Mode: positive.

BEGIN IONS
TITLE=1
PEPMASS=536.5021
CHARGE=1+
109.102 146 C8H13+
147.113 187
187.094 175
245.234 275
252.263 382
253.266 255
258.095 168
263.265 148
264.268 999 C18H34N+
265.268 428
281.301 205
282.278 546 C18H36NO+
283.277 221
307.107 228
310.304 164
327.198 141
490.507 180
520.496 155
END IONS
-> Level 3: Cer 18:1;O2/16:1 | C34H65NO3 | [M+H]+. Double-bond positions are not determined. Retention time: 576 s.

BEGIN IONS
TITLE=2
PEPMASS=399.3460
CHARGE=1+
95.089 79
97.101 139 C7H13+
109.101 110 C8H13+
111.115 192 C8H15+
123.120 125
125.097 277 C8H13O+
137.132 207 C10H17+
161.133 64 C12H17+
163.144 61
171.136 272 C10H19O2+
189.103 64
189.145 89
193.195 211 C14H25+
211.206 999 C14H27O+
299.161 128
371.316 83 C22H43O4+ (C2H4 lost)
382.413 74
399.341 337
END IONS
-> Ion formula C24H47O4+; adduct and structure open. Confidence 0.98. Retention time: 533 s.
Candidates for C24H46O4 [M+H]+, with the chance of each: Dilauroyl peroxide, CCCCCCCCCCCC(=O)OOC(=O)CCCCCCCCCCC, p=0.24 | CCCCCCCCCCCCCCCC(=O)OC(C)CCCCCC(=O)O (in silico), p=0.03 | not listed, p=0.73

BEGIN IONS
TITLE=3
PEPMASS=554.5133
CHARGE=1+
95.083 37
109.098 48
211.100 30
225.186 32
252.267 199 C17H34N+
253.269 65
264.268 999 C18H34N+
265.272 191
267.232 143 C17H31O2+
282.282 140
506.492 61 C33H64NO2+ (CH4O2 lost)
507.502 34
518.499 168
519.497 102
520.502 31
536.502 718 C34H66NO3+ (H2O lost)
537.504 314
538.516 43
END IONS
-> Ion C34H68NO4+, likely [M+H]+ of C34H67NO4; structure open. Class: Organooxygen compounds. Confidence 0.98. Retention time: 575 s.

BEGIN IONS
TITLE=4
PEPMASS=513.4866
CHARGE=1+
229.216 197 C14H29O2+
230.222 37
247.226 57 C14H31O3+
257.246 999 C16H33O2+
258.251 179
END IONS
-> Ion formula C32H65O4+; adduct and structure open. Confidence 0.98. Retention time: 498 s.

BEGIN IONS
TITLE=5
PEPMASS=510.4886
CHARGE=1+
101.062 160
111.003 135
115.075 131 C6H11O2+
123.118 110 C9H15+
135.115 106 C10H15+
139.114 108
197.057 103
264.265 999
265.267 238
279.267 108 C19H35O+
281.247 101 C18H33O2+
282.276 116 C18H36NO+
295.113 113
465.361 108
492.475 785 C32H62NO2+ (H2O lost)
493.484 322
494.476 133
510.495 128
END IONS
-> ceramide; Cer 18:1;O2/14:0; C32H63NO3; [M+H]+. Retention time: 559 s.

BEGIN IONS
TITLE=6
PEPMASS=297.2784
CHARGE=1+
95.087 40
97.063 54 C6H9O+
97.100 124 C7H13+
109.104 73
111.116 65 C8H15+
121.101 72 C9H13+
123.117 74 C9H15+
125.133 53 C9H17+
135.117 76 C10H15+
163.147 95 C12H19+
233.225 399 C17H29+ (C2H8O2 lost)
234.230 67
247.242 182 C18H31+ (CH6O2 lost)
251.237 489 C17H31O+ (C2H6O lost)
252.239 153
265.251 301 C18H33O+ (CH4O lost)
266.261 74
297.278 999 C19H37O2+ (precursor)
END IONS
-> Ion formula C19H37O2+; adduct and structure open. Confidence 0.99. Retention time: 519 s.

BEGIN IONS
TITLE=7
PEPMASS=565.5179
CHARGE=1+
95.085 25
121.099 22
149.133 34
163.149 23
219.211 223 C16H27+
220.213 26
237.221 312 C16H29O+
238.224 48
239.231 21
283.262 999 C18H35O2+
284.267 195
310.310 25
563.392 32
END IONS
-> Ion formula C36H69O4+; adduct and structure open. Confidence 1.00. Retention time: 504 s.

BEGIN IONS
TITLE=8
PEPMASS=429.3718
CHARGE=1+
163.112 54 C11H15O+
165.090 367 C10H13O2+
166.096 54
173.093 14
173.137 13
175.111 43 C12H15O+
177.092 17 C11H13O2+
191.105 23 C12H15O2+
205.122 45 C13H17O2+
215.143 17 C15H19O+
219.137 33 C14H19O2+
247.167 14
261.182 16 C17H25O2+
303.232 15
317.247 15 C21H33O2+
411.362 24 C29H47O+ (H2O lost)
427.295 18
429.371 999 C29H49O2+ (precursor)
END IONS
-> Ion formula C29H49O2+; adduct and structure open. Class: Prenol lipids. Confidence 0.94. Retention time: 585 s.

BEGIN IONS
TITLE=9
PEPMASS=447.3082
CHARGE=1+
99.043 52 C5H7O2+
105.034 47 C7H5O+
121.106 29
149.058 910 C9H9O2+
150.062 54
163.075 55 C10H11O2+
211.091 64
213.184 32
219.210 113 C16H27+
237.218 34
267.149 28
267.237 67
281.246 999 C18H33O2+
282.249 151
370.199 41
445.237 69
445.338 39
447.305 33 C27H43O5+ (precursor)
END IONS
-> Ion C27H43O5+, likely [M+H]+ of C27H42O5; structure open. Confidence 0.90. Retention time: 505 s.
Candidates for C27H42O5 [M+H]+, with the chance of each: CCCCCCC=CCCCCCCCC(=O)OCCOCCOC(=O)c1ccccc1 (in silico), p=0.12 | not listed, p=0.88

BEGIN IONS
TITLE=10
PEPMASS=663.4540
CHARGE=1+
117.090 24
175.134 28
241.214 49
251.047 59
327.076 116 C18H16O4P+
383.142 183 C22H24O4P+
384.144 37
439.199 245 C26H32O4P+
440.205 34
495.264 260 C30H40O4P+
496.269 98
497.273 30
551.323 202
552.328 97
607.391 279 C38H56O4P+ (C4H8 lost)
608.393 103
648.635 25
663.452 999 C42H64O4P+ (precursor)
END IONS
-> Tentative: Tris(2,4-di-tert-butylphenyl)phosphate (C42H63O4P, [M+H]+), CC(C)(C)c1ccc(OP(=O)(Oc2ccc(C(C)(C)C)cc2C(C)(C)C)Oc2ccc(C(C)(C)C)cc2C(C)(C)C)c(C(C)(C)C)c1, or a close isomer. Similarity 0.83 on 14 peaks. Retention time: 556 s.

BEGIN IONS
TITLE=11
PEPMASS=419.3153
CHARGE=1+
85.099 133
93.073 116
127.148 439 C9H19+
131.073 151
149.023 999 C8H5O3+
150.030 116
168.119 140
175.146 90 C13H19+
193.126 96
213.116 73
275.164 281 C17H23O3+
276.167 143
400.334 97
403.149 83
417.324 86
417.339 130
417.371 87
419.310 73 C26H43O4+ (precursor)
END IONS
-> Ion C26H43O4+, likely [M+H]+ of C26H42O4; structure open. Confidence 0.90. Retention time: 531 s.
Candidates for C26H42O4 [M+H]+, with the chance of each: Diisononyl phthalate, CC(C)CCCCCCOC(=O)c1ccccc1C(=O)OCCCCCCC(C)C, p=0.10 | Dinonyl phthalate, CCCCCCCCCOC(=O)c1ccccc1C(=O)OCCCCCCCCC, p=0.04 | Octyl decyl phthalate, CCCCCCCCCCOC(=O)c1ccccc1C(=O)OCCCCCCCC, p=0.04 | Bis(3,5,5-trimethylhexyl) phthalate, CC(CCOC(=O)c1ccccc1C(=O)OCCC(C)CC(C)(C)C)CC(C)(C)C, p=0.04 | not listed, p=0.78

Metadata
Organism: Homo sapiens
Acquired on: maXis
Preparation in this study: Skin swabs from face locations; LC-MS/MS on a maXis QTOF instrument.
Run details: treatment: Colgate facial cleanser; material: facial skin swab; time: day 1, 8 hours after first use
Title: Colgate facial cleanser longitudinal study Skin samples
